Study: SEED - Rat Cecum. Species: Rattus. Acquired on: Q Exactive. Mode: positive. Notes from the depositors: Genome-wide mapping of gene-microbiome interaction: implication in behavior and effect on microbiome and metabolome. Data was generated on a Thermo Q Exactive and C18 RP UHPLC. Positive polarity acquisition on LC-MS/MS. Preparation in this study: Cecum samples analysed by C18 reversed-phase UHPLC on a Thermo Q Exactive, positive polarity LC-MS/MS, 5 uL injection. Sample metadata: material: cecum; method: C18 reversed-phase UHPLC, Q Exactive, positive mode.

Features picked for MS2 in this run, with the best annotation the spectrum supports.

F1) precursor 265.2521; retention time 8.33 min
(55.0547) 2527 C4H7+
(57.0704) 2124 C4H9+
(67.0545) 2302 C5H7+
(69.0701) 5083 C5H9+
(71.0857) 591 C5H11+
(81.0701) 3638 C6H9+
(83.0856) 5234 C6H11+
(93.0700) 1849 C7H9+
(95.0855) 3850 C7H11+
(97.0648) 621 C6H9O+
(97.1012) 3157 C7H13+
(107.0852) 1089 C8H11+
(109.1011) 3110 C8H13+
(111.1171) 1512 C8H15+
(121.1009) 2708 C9H13+
(123.1171) 610 C9H15+
(135.1166) 2482 C10H15+
(139.1116) 452 C9H15O+
(149.1329) 1456 C11H17+
(163.1485) 1161 C12H19+
(247.2421) 2998 C18H31+
(265.2518) 10000 precursor
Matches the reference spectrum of FA 18:1: C18H34O2, ion [M+H-H2O]+. (fatty acid)

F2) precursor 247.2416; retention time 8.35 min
(57.0703) 388 C4H9+
(67.0545) 1131 C5H7+
(69.0701) 940 C5H9+
(79.0544) 487 C6H7+
(81.0701) 2184 C6H9+
(83.0855) 612 C6H11+
(93.0698) 2424 C7H9+
(95.0853) 2764 C7H11+
(97.1007) 374 C7H13+
(107.0855) 3105 C8H11+
(109.1011) 1492 C8H13+
(121.1010) 4041 C9H13+
(123.1166) 1046 C9H15+
(124.0866) 380
(135.1167) 4080 C10H15+
(137.1324) 365 C10H17+
(149.1323) 3271 C11H17+
(151.1488) 324 C11H19+
(163.1477) 1736 C12H19+
(177.1638) 1583 C13H21+
(191.1791) 1320 C14H23+
(247.2415) 10000 precursor
The ion is C18H31+.

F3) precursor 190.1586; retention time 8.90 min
(107.0600) 147
(120.0807) 77 C8H10N+
(147.0918) 77
(148.0866) 430
(148.1119) 1774 C10H14N+
(149.0232) 612
(149.0815) 154
(173.0813) 106
(174.1278) 262 C12H16N+
(175.1346) 98
(190.1587) 10000 precursor
The ion is C13H20N+.

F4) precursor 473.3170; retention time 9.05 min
(57.0705) 1486 C4H9+
(249.0667) 3655 C13H14O3P+
(305.1295) 5659 C17H22O3P+
(306.1332) 494
(361.1919) 10000 C21H30O3P+
(362.1965) 1736
(417.2559) 2301 C25H38O3P+
Likely formula C29H45O3P ([M+H]+, ion C29H46O3P+). Class: Benzene and substituted derivatives.
Ranked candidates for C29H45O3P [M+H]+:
- CC(C)(C)c1ccc(OP(C)(=O)Oc2ccc(C(C)(C)C)cc2C(C)(C)C)c(C(C)(C)C)c1 (0.25)
- bis(2,4-ditert-butylphenyl) methyl phosphite, COP(Oc1ccc(C(C)(C)C)cc1C(C)(C)C)Oc1ccc(C(C)(C)C)cc1C(C)(C)C (0.14)
- Cc1cc(C(C)(C)C)c(OP(O)Oc2ccc(C(C)(C)C)cc2C(C)(C)C)c(C(C)(C)C)c1 (0.11)
- other (0.50)

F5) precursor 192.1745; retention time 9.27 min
(148.1121) 1409 C10H14N+
(150.0661) 153
(150.1024) 110
(151.0861) 151
(151.1090) 107
(192.1745) 10000 precursor
The ion is C13H22N+.

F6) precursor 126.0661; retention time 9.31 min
(56.0500) 67 C3H6N+
(57.9352) 284
(59.0608) 379 C2H7N2+
(68.0497) 68 C4H6N+
(83.0604) 63 C4H7N2+
(84.0445) 1504 C4H6NO+
(84.0556) 858 C3H6N3+
(84.0809) 92
(84.9459) 103
(85.0396) 256 C3H5N2O+
(85.0516) 66
(94.0015) 63
(102.9566) 203
(107.0604) 116
(116.9719) 274
(118.9676) 75
(126.0661) 10000 precursor
Likely formula C5H7N3O ([M+H]+, ion C5H8N3O+).
Ranked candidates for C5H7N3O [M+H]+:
- 2-amino-4-hydroxy-6-methylpyrimidine, Cc1cc(O)nc(N)n1 (0.48)
- other (0.52)

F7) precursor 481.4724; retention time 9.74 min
(53.8991) 425
(110.1490) 540
(225.2333) 2385
(226.2161) 9219 C14H28NO+
(231.2195) 536
(243.2433) 674 C14H31N2O+
(281.2953) 1130 C18H37N2+
(282.2784) 10000 C18H36NO+
(299.3054) 1061 C18H39N2O+
Likely formula C30H60N2O2 ([M+H]+, ion C30H61N2O2+).
Ranked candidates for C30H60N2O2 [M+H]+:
- CCCCCCCCCCCCCCCC(=O)NCCNC(=O)CCCCCCCCCCC (in silico) (0.18)
- other (0.82)

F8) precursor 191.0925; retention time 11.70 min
(84.0448) 160 C4H6NO+
(85.0396) 134 C3H5N2O+
(107.0602) 271 C6H7N2+
(108.0555) 991 C5H6N3+
(109.0395) 602 C5H5N2O+
(110.0598) 215
(121.0759) 131 C7H9N2+
(125.0706) 210 C6H9N2O+
(148.0868) 587 C8H10N3+
(148.1122) 196
(149.0228) 134
(149.0707) 531 C8H9N2O+
(149.0821) 994 C7H9N4+
(149.1069) 180
(150.0660) 1113 C7H8N3O+
(150.0773) 546
(151.0611) 237 C6H7N4O+
(163.0977) 164 C8H11N4+
(164.0813) 168 C8H10N3O+
(173.0822) 801 C9H9N4+
(174.0658) 235 C9H8N3O+
(191.0926) 10000 precursor
The ion is C9H11N4O+.

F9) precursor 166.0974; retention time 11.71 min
(82.0650) 790 C5H8N+
(83.0603) 715 C4H7N2+
(84.0443) 1047 C4H6NO+
(84.9455) 457
(102.9556) 423
(107.0600) 202 C6H7N2+
(108.0440) 239 C6H6NO+
(115.9640) 1082
(116.9717) 747
(123.0914) 522 C7H11N2+
(124.0503) 614 C5H6N3O+
(124.0868) 3796 C6H10N3+
(125.0711) 1473 C6H9N2O+
(125.0810) 1104
(125.9722) 513
(126.0660) 2043 C5H8N3O+
(133.9739) 268
(142.9661) 604
(148.0864) 606 C8H10N3+
(149.0708) 4246 C8H9N2O+
(166.0971) 10000 precursor
The ion is C8H12N3O+.

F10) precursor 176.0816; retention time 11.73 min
(89.0596) 230
(93.0446) 770 C5H5N2+
(107.0601) 405 C6H7N2+
(108.0551) 184 C5H6N3+
(110.0598) 170 C6H8NO+
(122.0834) 173 C7H10N2+•
(133.0758) 776 C8H9N2+
(134.0707) 1608 C7H8N3+
(134.0960) 980
(135.0549) 720 C7H7N2O+
(135.0661) 638
(135.0913) 974
(136.0500) 151 C6H6N3O+
(136.0871) 323
(136.0991) 1517
(148.0862) 729 C8H10N3+
(149.0709) 191 C8H9N2O+
(149.0816) 319
(149.1069) 149
(158.0706) 369 C9H8N3+
(159.0661) 168
(176.0812) 10000 precursor
The ion is C9H10N3O+.

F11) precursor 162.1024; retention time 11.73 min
(94.0648) 104 C6H8N+
(119.0603) 919 C7H7N2+
(120.0555) 192 C6H6N3+
(120.0805) 130 C8H10N+
(121.0758) 538 C7H9N2+
(122.0710) 1030 C6H8N3+
(122.0835) 2369 C7H10N2+•
(134.0709) 127 C7H8N3+
(135.0911) 505 C8H11N2+
(145.0758) 198 C9H9N2+
(162.1023) 10000 precursor
Likely formula C9H11N3 ([M+H]+, ion C9H12N3+).

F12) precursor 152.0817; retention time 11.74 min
(68.0497) 1208 C4H6N+
(69.0449) 576 C3H5N2+
(70.0288) 419 C3H4NO+
(70.0652) 405 C4H8N+
(82.0650) 433 C5H8N+
(83.0604) 1891 C4H7N2+
(84.0446) 555 C4H6NO+
(88.0041) 500
(108.0553) 428 C5H6N3+
(109.0396) 558 C5H5N2O+
(109.0759) 1708 C6H9N2+
(110.0712) 10000 C5H8N3+
(111.0552) 1990 C5H7N2O+
(111.0664) 406
(112.0636) 530
(123.0915) 554
(124.0754) 450
(124.0864) 2408 C6H10N3+
(125.0705) 665 C6H9N2O+
(134.0709) 463 C7H8N3+
(135.0553) 1736 C7H7N2O+
(152.0812) 8247 precursor
The ion is C7H10N3O+.
